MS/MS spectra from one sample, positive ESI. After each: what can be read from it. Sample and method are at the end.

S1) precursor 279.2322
moderate: 109.101 [C8H13+], 219.211 [C16H27+ (C2H4O2 lost)]
intense: 67.054 [C5H7+], 81.070 [C6H9+], 93.070 [C7H9+], 95.086 [C7H11+], 107.086 [C8H11+], 121.101 [C9H13+], 149.096 [C10H13O+], 279.232 [C18H31O2+ (precursor)]
Result: [M+H-2H2O]+ of 8-hydroxy-8-(3-octyloxiran-2-yl)octanoic acid (C18H34O4); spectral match. CCCCCCCCC1OC1C(O)CCCCCCC(=O)O Lipid shorthand: FA 18:1;O2. Isomers are not excluded. Elutes at 5.7 min.

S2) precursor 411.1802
faint: 137.060 [C8H9O2+], 187.075 [C12H11O2+], 241.086 [C15H13O3+], 333.148 [C22H21O3+ (C2H6O3 lost)], 361.143 [C23H21O4+ (CH6O2 lost)]
moderate: 113.060 [C6H9O2+], 153.091 [C9H13O2+], 207.102 [C12H15O3+], 225.112 [C12H17O4+]
intense: 152.083 [C9H12O2+•]
Result: Ion formula C24H27O6+; adduct and structure open. Elutes at 5.0 min.

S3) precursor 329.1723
faint: 81.070 [C6H9+], 95.086 [C7H11+], 99.081 [C6H11O+], 109.101 [C8H13+], 159.117 [C12H15+], 189.112 [C9H17O4+], 275.201
moderate: 137.060 [C8H9O2+], 293.212
intense: 329.172 [C18H26NaO4+ (precursor)]
Result: Ion formula C18H26NaO4+; adduct and structure open. Another ion of the same compound would help confirm this. Elutes at 5.6 min.

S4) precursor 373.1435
moderate: 313.122 [C22H17O2+ (C2H4O2 lost)], 373.144 [C24H21O4+ (precursor)]
intense: 175.075 [C11H11O2+], 187.075 [C12H11O2+], 199.075 [C13H11O2+], 298.099 [C21H14O2+•], 315.101 [C21H15O3+ (C3H6O lost)], 322.099 [C23H14O2+•], 337.122 [C24H17O2+ (2 H2O lost)], 355.133 [C24H19O3+ (H2O lost)]
Result: Ion formula probably C24H21O4+. Elutes at 4.4 min.

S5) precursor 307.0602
faint: 139.039, 207.081 [C15H11O+ (C3O4 lost)], 236.079, 264.074, 265.107, 280.069
moderate: 279.065 [C17H11O4+ (CO lost)]
intense: 235.075 [C16H11O2+ (C2O3 lost)], 263.070 [C17H11O3+ (CO2 lost)], 307.060 [C18H11O5+ (precursor)]
Result: Ion formula C18H11O5+; adduct and structure open. Elutes at 4.4 min.

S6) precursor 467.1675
faint: 244.066, 248.098
moderate: 243.063 [C12H12NaO4+], 467.167 [C24H28NaO8+ (precursor)]
intense: 247.094 [C12H16NaO4+]
Result: Likely formula C24H28O8 ([M+Na]+, ion C24H28NaO8+). Elutes at 4.3 min.

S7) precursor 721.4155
faint: 251.180 [C19H23+], 395.294 [C27H39O2+]
moderate: 85.065 [C5H9O+], 129.055 [C6H9O3+], 157.101 [C12H13+], 163.112 [C11H15O+], 271.206 [C19H27O+]
intense: 71.049 [C4H7O+], 85.028 [C4H5O2+], 253.195 [C19H25+]
Result: Ion formula probably C39H61O12+. Likely class: Steroids and steroid derivatives. Elutes at 5.3 min.

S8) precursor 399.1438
faint: 135.044 [C8H7O2+], 145.065 [C10H9O+], 381.133 [C22H21O6+ (H2O lost)]
moderate: 147.044 [C9H7O2+], 187.075 [C12H11O2+], 191.070 [C11H11O3+], 303.101 [C20H15O3+ (C2H8O4 lost)], 363.123 [C22H19O5+ (2 H2O lost)]
intense: 205.086 [C12H13O3+], 321.112 [C20H17O4+ (C2H6O3 lost)]
Result: Likely formula C22H22O7 ([M+H]+, ion C22H23O7+). Elutes at 4.6 min.

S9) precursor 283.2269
intense: 67.054 [C5H7+], 81.070 [C6H9+], 93.070 [C7H9+], 95.086 [C7H11+], 107.086 [C8H11+], 121.101 [C9H13+], 149.096 [C10H13O+], 191.180 [C14H23+ (C3H8O3 lost)], 215.180 [C16H23+ (CH8O3 lost)], 233.190 [C16H25O+ (CH6O2 lost)]
Result: Ion formula C17H31O3+; adduct and structure open. Elutes at 5.7 min.

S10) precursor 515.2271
faint: 83.049 [C5H7O+], 205.122 [C13H17O2+], 233.117 [C14H17O3+], 247.096 [C14H15O4+], 515.221
moderate: 144.093 [C11H12+•], 265.107 [C14H17O5+]
intense: 139.039 [C7H7O3+], 203.107 [C13H15O2+], 251.128 [C14H19O4+]
Result: Ion formula C28H35O9+; adduct and structure open. Elutes at 4.3 min.

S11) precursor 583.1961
faint: 159.080 [C11H11O+], 189.055 [C11H9O3+], 203.070 [C12H11O3+], 315.101 [C21H15O3+], 331.096 [C21H15O4+]
moderate: 301.086 [C20H13O3+], 319.096 [C20H15O4+], 349.107 [C21H17O5+], 505.165 [C32H25O6+ (C2H6O3 lost)]
intense: 187.075 [C12H11O2+]
Result: Ion formula probably C34H31O9+. Elutes at 4.9 min.

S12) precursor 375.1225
faint: 287.106 [C20H15O2+ (C3H4O3 lost)], 298.098, 299.106, 357.111
moderate: 300.078 [C20H12O3+•], 301.085, 316.106, 343.096 [C22H15O4+ (CH4O lost)], 375.122 [C23H19O5+ (precursor)]
intense: 315.101 [C21H15O3+ (C2H4O2 lost)]
Result: Ion formula C23H19O5+; adduct and structure open. Elutes at 5.3 min.

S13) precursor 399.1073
faint: 152.042, 161.060 [C10H9O2+], 175.039 [C10H7O3+], 176.071, 187.075 [C12H11O2+], 205.086 [C12H13O3+], 321.112 [C20H17O4+ (CH2O4 lost)]
moderate: 231.065 [C13H11O4+], 249.076 [C13H13O5+]
intense: 151.039 [C8H7O3+]
Result: Likely formula C21H18O8 ([M+H]+, ion C21H19O8+). Elutes at 4.4 min.
Ranked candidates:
Mitorubrinol, Cc1cc(O)cc(O)c1C(=O)OC1(C)C(=O)C=C2C=C(C=CCO)OC=C2C1=O as [M+H]+ 0.40
Montagnuphilone A, Cc1cc(O)cc(O)c1C(=O)OC1CC2=C(COC(C=CC(=O)O)=C2)C(=O)C1(C)O as [M+H-H2O]+ 0.04
other 0.56

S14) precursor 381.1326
faint: 174.067 [C11H10O2+•], 345.112 [C22H17O4+ (2 H2O lost)]
moderate: 149.060 [C9H9O2+], 161.060 [C10H9O2+], 173.060 [C11H9O2+], 187.075 [C12H11O2+], 303.101 [C20H15O3+ (C2H6O3 lost)], 321.112 [C20H17O4+ (C2H4O2 lost)], 363.123 [C22H19O5+ (H2O lost)]
intense: 381.133 [C22H21O6+ (precursor)]
Result: Ion formula C22H21O6+; adduct and structure open. Elutes at 4.3 min.

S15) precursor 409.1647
faint: 199.076 [C13H11O2+], 235.096 [C13H15O4+]
moderate: 162.063, 188.079, 205.086 [C12H13O3+], 217.086 [C13H13O3+], 223.096 [C12H15O4+], 315.102 [C21H15O3+ (C3H10O3 lost)]
intense: 161.060 [C10H9O2+], 187.075 [C12H11O2+]
Result: Ion formula probably C24H25O6+. Elutes at 4.6 min.

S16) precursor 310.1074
faint: 109.065 [C7H9O+], 137.047 [C7H7NO2+•], 137.060 [C8H9O2+], 145.065 [C10H9O+], 174.067 [C11H10O2+•], 277.073 [C17H11NO3+•]
moderate: 138.055 [C7H8NO2+], 292.097 [C18H14NO3+ (H2O lost)]
intense: 173.060 [C11H9O2+], 310.107 [C18H16NO4+ (precursor)]
Result: Likely formula C18H15NO4 ([M+H]+, ion C18H16NO4+). Elutes at 4.7 min.

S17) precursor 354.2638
faint: 123.117 [C9H15+]
moderate: 67.054 [C5H7+], 81.070 [C6H9+], 83.086 [C6H11+], 95.086 [C7H11+], 140.143 [C9H18N+], 182.154 [C11H20NO+], 277.216 [C18H29O2+ (C2H7NO2 lost)], 294.243 [C18H32NO2+ (C2H4O2 lost)]
intense: 354.264 [C20H36NO4+ (precursor)]
Result: Level 3: related to the [M+CH3CN+H]+ ion of 8-hydroxy-8-(3-octyloxiran-2-yl)octanoic acid, CCCCCCCCC1OC1C(O)CCCCCCC(=O)O, with -H2 (-2.0157 Da). So [M+CH3CN+H]+ of C18H32O4. Treat the relationship as a lead only. Elutes at 5.8 min.

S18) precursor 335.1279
faint: 150.063, 159.080 [C11H11O+], 188.079
intense: 149.060 [C9H9O2+], 187.075 [C12H11O2+]
Result: Ion formula C21H19O4+; adduct and structure open. Elutes at 5.3 min.

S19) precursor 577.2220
faint: 174.068, 335.128 [C21H19O4+], 391.154 [C24H23O5+], 559.211 [C36H31O6+ (H2O lost)]
moderate: 199.075 [C13H11O2+], 243.102 [C15H15O3+], 361.143 [C23H21O4+], 577.220 [C36H33O7+ (precursor)]
intense: 187.075 [C12H11O2+], 225.091 [C15H13O2+]
Result: Ion C36H33O7+; neutral C36H32O7, RDBE 21; structure open. Elutes at 5.9 min.

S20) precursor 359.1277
faint: 161.060 [C10H9O2+], 211.075 [C14H11O2+], 313.122 [C22H17O2+ (CH2O2 lost)], 315.101 [C21H15O3+ (C2H4O lost)], 327.101 [C22H15O3+ (CH4O lost)], 331.133 [C22H19O3+ (CO lost)], 342.122
moderate: 341.117 [C23H17O3+ (H2O lost)], 344.104 [C22H16O4+•]
intense: 359.127 [C23H19O4+ (precursor)]
Result: Ion formula C23H19O4+; adduct and structure open. Elutes at 5.2 min.

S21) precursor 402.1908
faint: 86.096 [C5H12N+]
moderate: 149.060 [C9H9O2+], 187.075 [C12H11O2+], 205.086 [C12H13O3+], 211.075 [C14H11O2+], 254.139 [C13H20NO4+], 324.159 [C20H22NO3+ (C2H6O3 lost)]
intense: 147.044 [C9H7O2+], 194.118 [C11H16NO2+], 342.170 [C20H24NO4+ (C2H4O2 lost)]
Result: Ion formula C22H28NO6+; adduct and structure open. Elutes at 4.7 min.

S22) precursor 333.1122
faint: 107.049 [C7H7O+], 135.044 [C8H7O2+], 159.044 [C10H7O2+], 187.075 [C12H11O2+], 297.091 [C21H13O2+ (2 H2O lost)], 314.094 [C21H14O3+•]
moderate: 287.107 [C20H15O2+ (CH2O2 lost)], 300.078 [C20H12O3+•], 315.102 [C21H15O3+ (H2O lost)]
intense: 333.112 [C21H17O4+ (precursor)]
Result: Ion formula C21H17O4+; adduct and structure open. Elutes at 5.8 min.

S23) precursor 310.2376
moderate: 81.070 [C6H9+], 91.054 [C7H7+], 93.070 [C7H9+], 95.086 [C7H11+], 121.101 [C9H13+], 147.117 [C11H15+]
intense: 105.070 [C8H9+], 119.086 [C9H11+], 133.101 [C10H13+], 161.133 [C12H17+]
Result: Level 3: related to the [M+NH4]+ ion of Androsterone, CC12CCC3C(CCC4CC(O)CCC43C)C1CCC2=O, with +O -CH2 (+1.9793 Da). So [M+NH4]+ of C18H28O3. Treat the relationship as a lead only. Elutes at 5.7 min.

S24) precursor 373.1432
moderate: 199.076 [C13H11O2+], 225.091 [C15H13O2+], 300.078 [C20H12O3+•], 329.117 [C22H17O3+ (C2H4O lost)], 330.124 [C22H18O3+•], 331.130, 355.132 [C24H19O3+ (H2O lost)]
intense: 187.075 [C12H11O2+], 315.102 [C21H15O3+ (C3H6O lost)], 373.144 [C24H21O4+ (precursor)]
Result: Ion formula C24H21O4+; adduct and structure open. Elutes at 5.1 min.

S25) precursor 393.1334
moderate: 187.075 [C12H11O2+], 193.050 [C10H9O4+], 207.065 [C11H11O4+], 299.106 [C21H15O2+ (C2H6O4 lost)], 300.078 [C20H12O3+•], 301.085 [C20H13O3+ (C3H8O3 lost)], 316.106, 317.117 [C21H17O3+ (C2H4O3 lost)], 375.122 [C23H19O5+ (H2O lost)]
intense: 315.102 [C21H15O3+ (C2H6O3 lost)]
Result: Ion formula C23H21O6+; adduct and structure open. Elutes at 5.3 min.

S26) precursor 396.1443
faint: 187.075, 205.086, 291.102 [C19H15O3+], 320.100, 361.107, 379.117 [C22H19O6+ (NH3 lost)]
intense: 319.096 [C20H15O4+ (C2H7NO2 lost)]
Result: Likely formula C22H18O6 ([M+NH4]+, ion C22H22NO6+). Elutes at 4.5 min.

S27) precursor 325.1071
faint: 91.054 [C7H7+], 235.112 [C17H15O+ (C2H2O4 lost)], 237.091 [C16H13O2+ (C3H4O3 lost)], 247.076 [C17H11O2+ (C2H6O3 lost)], 266.089, 289.087 [C19H13O3+ (2 H2O lost)], 289.180
moderate: 307.096 [C19H15O4+ (H2O lost)]
intense: 223.075 [C15H11O2+], 265.086 [C17H13O3+ (C2H4O2 lost)]
Result: Ion formula C19H17O5+; adduct and structure open. Elutes at 4.7 min.

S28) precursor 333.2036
faint: 187.075, 204.108, 270.042, 287.107, 288.052, 293.059, 300.078, 315.102
moderate: 203.104 [C11H16NaO2+]
intense: 333.203 [C18H30NaO4+ (precursor)]
Result: Ion formula C18H30NaO4+; adduct and structure open. Another ion of the same compound would help confirm this. Elutes at 5.6 min.

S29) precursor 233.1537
faint: 215.143 [C15H19O+ (H2O lost)]
moderate: 95.049 [C6H7O+], 121.101 [C9H13+], 149.132 [C11H17+ (C4H4O2 lost)], 191.107 [C12H15O2+ (C3H6 lost)], 205.122 [C13H17O2+ (C2H4 lost)], 205.158 [C14H21O+ (CO lost)]
intense: 151.112 [C10H15O+ (C5H6O lost)], 177.091 [C11H13O2+ (C4H8 lost)], 233.154 [C15H21O2+ (precursor)]
Result: Ion formula C15H21O2+; adduct and structure open. Elutes at 4.5 min.

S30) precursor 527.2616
faint: 187.076 [C12H11O2+], 205.085 [C12H13O3+], 217.047 [C10H10NaO4+], 315.193 [C18H28NaO3+], 316.197, 334.207, 509.251 [C28H38NaO7+ (H2O lost)], 510.256
moderate: 333.204 [C18H30NaO4+]
intense: 527.261 [C28H40NaO8+ (precursor)]
Result: Likely formula C28H40O8 ([M+Na]+, ion C28H40NaO8+). Elutes at 5.0 min.

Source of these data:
Sample origin: Alternaria
Mass spectrometer: Q Exactive
Study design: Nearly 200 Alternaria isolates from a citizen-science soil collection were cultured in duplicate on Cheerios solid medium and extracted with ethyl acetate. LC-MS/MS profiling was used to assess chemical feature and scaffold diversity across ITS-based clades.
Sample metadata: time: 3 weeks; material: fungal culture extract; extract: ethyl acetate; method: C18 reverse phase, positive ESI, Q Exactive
Project: Chemical and Genetic Fungal Diversity
Tags: LCMS, ALTERNARIA
